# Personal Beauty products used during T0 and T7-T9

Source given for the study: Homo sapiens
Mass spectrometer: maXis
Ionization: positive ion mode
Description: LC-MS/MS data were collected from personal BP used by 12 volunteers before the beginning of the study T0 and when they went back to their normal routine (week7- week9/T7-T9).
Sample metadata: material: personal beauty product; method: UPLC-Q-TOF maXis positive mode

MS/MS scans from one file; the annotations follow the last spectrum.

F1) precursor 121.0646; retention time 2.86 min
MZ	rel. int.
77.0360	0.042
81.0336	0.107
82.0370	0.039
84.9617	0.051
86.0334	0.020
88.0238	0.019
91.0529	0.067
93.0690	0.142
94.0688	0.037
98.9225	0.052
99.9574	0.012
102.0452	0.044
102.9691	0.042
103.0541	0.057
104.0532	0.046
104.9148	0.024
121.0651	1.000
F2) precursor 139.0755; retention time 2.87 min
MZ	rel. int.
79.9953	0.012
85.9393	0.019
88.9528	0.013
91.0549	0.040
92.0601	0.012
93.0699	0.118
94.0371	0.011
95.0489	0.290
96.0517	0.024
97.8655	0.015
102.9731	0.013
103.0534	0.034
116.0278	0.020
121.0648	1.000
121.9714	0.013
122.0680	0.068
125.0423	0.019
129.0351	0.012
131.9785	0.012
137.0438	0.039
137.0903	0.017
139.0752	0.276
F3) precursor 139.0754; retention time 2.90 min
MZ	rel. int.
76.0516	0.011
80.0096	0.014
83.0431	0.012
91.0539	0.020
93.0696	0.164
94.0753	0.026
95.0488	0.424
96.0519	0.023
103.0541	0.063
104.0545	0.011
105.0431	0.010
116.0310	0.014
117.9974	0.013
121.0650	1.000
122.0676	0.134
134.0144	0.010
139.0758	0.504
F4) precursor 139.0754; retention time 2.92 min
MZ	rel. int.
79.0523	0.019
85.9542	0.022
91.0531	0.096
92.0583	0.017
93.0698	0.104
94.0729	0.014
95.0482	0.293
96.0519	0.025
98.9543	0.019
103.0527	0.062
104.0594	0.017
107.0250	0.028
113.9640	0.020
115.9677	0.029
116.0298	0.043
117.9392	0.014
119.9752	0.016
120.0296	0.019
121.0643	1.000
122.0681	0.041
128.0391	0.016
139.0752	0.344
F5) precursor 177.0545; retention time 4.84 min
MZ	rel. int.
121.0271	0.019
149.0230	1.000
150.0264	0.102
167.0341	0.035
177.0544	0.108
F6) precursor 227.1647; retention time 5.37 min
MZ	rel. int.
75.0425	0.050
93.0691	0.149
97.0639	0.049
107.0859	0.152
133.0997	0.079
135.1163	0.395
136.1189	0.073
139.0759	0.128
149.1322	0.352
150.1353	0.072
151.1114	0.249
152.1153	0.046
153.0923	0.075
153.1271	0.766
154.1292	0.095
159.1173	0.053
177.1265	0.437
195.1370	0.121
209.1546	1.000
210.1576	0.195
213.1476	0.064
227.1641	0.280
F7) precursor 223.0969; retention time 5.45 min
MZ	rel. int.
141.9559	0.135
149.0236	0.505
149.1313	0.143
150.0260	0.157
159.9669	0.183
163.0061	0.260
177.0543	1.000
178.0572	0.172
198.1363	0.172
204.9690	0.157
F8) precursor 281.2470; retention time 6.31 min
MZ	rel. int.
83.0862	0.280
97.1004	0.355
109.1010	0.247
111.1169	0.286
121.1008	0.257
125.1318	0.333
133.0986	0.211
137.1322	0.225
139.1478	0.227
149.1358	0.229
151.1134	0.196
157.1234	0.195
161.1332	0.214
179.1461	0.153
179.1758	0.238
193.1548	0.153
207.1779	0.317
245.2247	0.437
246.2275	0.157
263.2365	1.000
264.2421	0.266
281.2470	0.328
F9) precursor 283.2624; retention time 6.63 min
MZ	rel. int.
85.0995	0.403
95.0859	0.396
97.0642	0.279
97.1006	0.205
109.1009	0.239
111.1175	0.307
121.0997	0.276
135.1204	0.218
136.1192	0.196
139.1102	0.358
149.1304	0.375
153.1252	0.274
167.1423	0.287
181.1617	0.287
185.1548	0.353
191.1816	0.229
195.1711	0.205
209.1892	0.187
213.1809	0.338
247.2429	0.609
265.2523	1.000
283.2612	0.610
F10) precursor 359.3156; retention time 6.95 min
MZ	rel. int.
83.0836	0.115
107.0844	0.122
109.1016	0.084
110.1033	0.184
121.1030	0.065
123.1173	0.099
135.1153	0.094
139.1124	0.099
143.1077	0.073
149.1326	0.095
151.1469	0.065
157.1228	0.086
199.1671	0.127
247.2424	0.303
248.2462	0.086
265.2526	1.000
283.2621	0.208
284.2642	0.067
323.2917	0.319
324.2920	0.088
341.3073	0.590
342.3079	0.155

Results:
F1 (121.0646): Composition C8H9O+; not identified further.
Peaks: 81.0336 C5H5O+ (loss of C3H4); 91.0529 C7H7+ (loss of CH2O); 93.0690 C7H9+ (loss of CO); 103.0541 C8H7+ (loss of H2O); 121.0651 C8H9O+ (precursor)
F2 (139.0755): Likely formula C8H10O2 ([M+H]+, ion C8H11O2+).
Peaks: 91.0549 C7H7+ (loss of CH4O2); 93.0699 C7H9+ (loss of CH2O2); 95.0489 C6H7O+ (loss of C2H4O); 121.0648 C8H9O+ (loss of H2O); 139.0752 C8H11O2+ (precursor)
F3 (139.0754): Likely formula C8H10O2 ([M+H]+, ion C8H11O2+).
Peaks: 93.0696 C7H9+ (loss of CH2O2); 95.0488 C6H7O+ (loss of C2H4O); 103.0541 C8H7+ (loss of 2 H2O); 121.0650 C8H9O+ (loss of H2O); 139.0758 C8H11O2+ (precursor)
F4 (139.0754): Likely formula C8H10O2 ([M+H]+, ion C8H11O2+).
Peaks: 91.0531 C7H7+ (loss of CH4O2); 93.0698 C7H9+ (loss of CH2O2); 95.0482 C6H7O+ (loss of C2H4O); 103.0527 C8H7+ (loss of 2 H2O); 121.0643 C8H9O+ (loss of H2O); 139.0752 C8H11O2+ (precursor)
F5 (177.0545): Composition C10H9O3+; not identified further.
Peaks: 149.0230 C8H5O3+ (loss of C2H4); 177.0544 C10H9O3+ (precursor)
Possible structures for C10H10O4 [M+H-H2O]+ (probability): Monoethyl phthalate, CCOC(=O)c1ccccc1C(=O)O, p=0.18; none of these, p=0.82
F6 (227.1647): Composition C13H23O3+; not identified further.
Peaks: 75.0425 C3H7O2+; 93.0691 C7H9+; 97.0639 C6H9O+; 107.0859 C8H11+; 133.0997 C10H13+ (loss of C3H10O3); 135.1163 C10H15+ (loss of C3H8O3); 139.0759 C8H11O2+ (loss of C5H12O); 149.1322 C11H17+ (loss of C2H6O3); 151.1114 C10H15O+ (loss of C3H8O2); 153.0923 C9H13O2+ (loss of C4H10O); 153.1271 C10H17O+ (loss of C3H6O2); 159.1173 C12H15+ (loss of CH8O3); 177.1265 C12H17O+ (loss of CH6O2); 195.1370 C12H19O2+ (loss of CH4O); 209.1546 C13H21O2+ (loss of H2O); 213.1476 C12H21O3+ (loss of CH2); 227.1641 C13H23O3+ (precursor)
F7 (223.0969): Likely formula C12H14O4 ([M+H]+, ion C12H15O4+).
Peaks: 149.0236 C8H5O3+ (loss of C4H10O); 177.0543 C10H9O3+ (loss of C2H6O)
Possible structures for C12H14O4 [M+H]+ (probability): Diethyl phthalate, CCOC(=O)c1ccccc1C(=O)OCC, p=0.30; none of these, p=0.70
F8 (281.2470): Composition C18H33O2+; not identified further. Class: Fatty Acyls.
Peaks: 83.0862 C6H11+; 97.1004 C7H13+; 109.1010 C8H13+; 111.1169 C8H15+; 121.1008 C9H13+; 125.1318 C9H17+; 137.1322 C10H17+; 139.1478 C10H19+; 157.1234 C9H17O2+; 245.2247 C18H29+ (loss of 2 H2O); 263.2365 C18H31O+ (loss of H2O); 281.2470 C18H33O2+ (precursor)
F9 (283.2624): Composition C18H35O2+; not identified further. Class: Fatty Acyls.
Peaks: 95.0859 C7H11+; 97.0642 C6H9O+; 97.1006 C7H13+; 109.1009 C8H13+; 111.1175 C8H15+; 121.0997 C9H13+; 139.1102 C9H15O+; 167.1423 C11H19O+; 185.1548 C11H21O2+ (loss of C7H14); 209.1892 C14H25O+ (loss of C4H10O); 247.2429 C18H31+ (loss of 2 H2O); 265.2523 C18H33O+ (loss of H2O); 283.2612 C18H35O2+ (precursor)
F10 (359.3156): Likely formula C21H42O4 ([M+H]+, ion C21H43O4+).
Peaks: 107.0844 C8H11+; 109.1016 C8H13+; 123.1173 C9H15+; 135.1153 C10H15+; 139.1124 C9H15O+; 143.1077 C8H15O2+; 149.1326 C11H17+; 151.1469 C11H19+; 157.1228 C9H17O2+; 247.2424 C18H31+; 265.2526 C18H33O+ (loss of C3H10O3); 283.2621 C18H35O2+ (loss of C3H8O2); 323.2917 C21H39O2+ (loss of 2 H2O); 341.3073 C21H41O3+ (loss of H2O)
Possible structures for C21H42O4 [M+H]+ (probability): 3-hydroxypropyl 12-hydroxyoctadecanoate, CCCCCCC(O)CCCCCCCCCCC(=O)OCCCO, p=0.08; 1-hydroxypropan-2-yl 12-hydroxyoctadecanoate, CCCCCCC(O)CCCCCCCCCCC(=O)OC(C)CO, p=0.07; 2-hydroxypropyl 12-hydroxyoctadecanoate, CCCCCCC(O)CCCCCCCCCCC(=O)OCC(C)O, p=0.04; none of these, p=0.81
